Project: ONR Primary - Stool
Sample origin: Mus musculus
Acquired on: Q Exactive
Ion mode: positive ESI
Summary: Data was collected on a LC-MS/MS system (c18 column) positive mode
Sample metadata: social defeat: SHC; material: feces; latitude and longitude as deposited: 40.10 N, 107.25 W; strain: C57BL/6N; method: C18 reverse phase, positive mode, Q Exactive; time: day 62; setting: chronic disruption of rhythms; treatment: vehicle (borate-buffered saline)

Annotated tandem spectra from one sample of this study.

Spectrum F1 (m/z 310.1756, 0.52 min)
large, > 50 %: 310.1756 [precursor]; 84.0810 [C5H10N+]
medium, 10–50 %: 70.0656 [C4H8N+]; 181.0612 [C8H9N2O3+]; 135.0556 [C7H7N2O+]; 163.0500 [C8H7N2O2+]; 122.0712 [C6H8N3+]; 213.1231 [C10H17N2O3+ loss of C5H7NO]; 136.0756 [C8H10NO+]
small, ≤ 10 %: 87.0445 [C4H7O2+]
ID: Composition C15H24N3O4+; not identified further.
Possible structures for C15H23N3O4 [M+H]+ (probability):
  Pro-Pro-Pro, O=C(O)C1CCCN1C(=O)C1CCCN1C(=O)C1CCCN1: 0.31
  tyrosyllysine, NCCCCC(NC(=O)C(N)Cc1ccc(O)cc1)C(=O)O: 0.04
  H-Lys-Tyr-OH, NCCCCC(N)C(=O)NC(Cc1ccc(O)cc1)C(=O)O: 0.03
  none of these: 0.62

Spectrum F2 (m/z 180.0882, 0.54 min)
large, > 50 %: 180.0882 [precursor]
medium, 10–50 %: 149.0459 [C6H5N4O+ loss of CH5N]; 135.0665 [C6H7N4+ loss of CH3NO]; 134.0964; 151.0619 [C6H7N4O+ loss of CH3N]
small, ≤ 10 %: 162.0551; 125.0347; 138.0663 [C6H8N3O+ loss of CH2N2]; 139.0619 [C5H7N4O+ loss of C2H3N]; 124.0508 [C5H6N3O+ loss of C2H4N2]
ID: Composition C7H10N5O+; not identified further.

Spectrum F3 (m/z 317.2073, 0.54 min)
large, > 50 %: 84.0810 [C5H10N+]; 130.0863 [C6H12NO2+]
medium, 10–50 %: 317.2070 [precursor]; 254.1756 [C14H24NO3+ loss of CH5NO2]
small, ≤ 10 %: 70.0656 [C4H8N+]; 100.0759 [C5H10NO+]; 212.0712; 134.0595 [C8H8NO+]; 72.0809 [C4H10N+]
ID: Ion C15H29N2O5+, likely [M+H]+ of C15H28N2O5; structure open.
Possible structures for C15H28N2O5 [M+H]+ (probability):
  9-[[(5S)-5-amino-5-carboxypentyl]amino]-9-oxononanoic acid, NC(CCCCNC(=O)CCCCCCCC(=O)O)C(=O)O: 0.30
  9-[[(1S)-5-amino-1-carboxypentyl]amino]-9-oxononanoic acid, NCCCCC(NC(=O)CCCCCCCC(=O)O)C(=O)O (in silico): 0.09
  none of these: 0.61

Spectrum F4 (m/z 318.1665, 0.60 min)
large, > 50 %: 86.0966 [C5H12N+]
medium, 10–50 %: 189.1236 [C8H17N2O3+]; 301.1169
small, ≤ 10 %: 211.0875; 243.1344 [C11H19N2O4+ loss of C2H5NO2]
ID: Ion C13H24N3O6+, likely [M+H]+ of C13H23N3O6; structure open.
Possible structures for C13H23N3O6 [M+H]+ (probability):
  gamma-Glu-Leu-Gly, CC(C)CC(NC(=O)CCC(N)C(=O)O)C(=O)NCC(=O)O: 0.15
  CCC(C)C(NC(=O)CCC(N)C(=O)O)C(=O)NCC(=O)O (in silico): 0.10
  none of these: 0.75

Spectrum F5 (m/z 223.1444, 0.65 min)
large, > 50 %: 206.1175 [C12H16NO2+ loss of NH3]; 223.1447 [precursor]
medium, 10–50 %: 137.1077 [C8H13N2+ loss of C4H6O2]; 149.0603 [C9H9O2+ loss of C3H10N2]; 84.0809 [C5H10N+]; 120.0808 [C8H10N+]; 87.0441 [C4H7O2+]
small, ≤ 10 %: 52.9819; 68.0501 [C4H6N+]
ID: Composition C12H19N2O2+; not identified further.
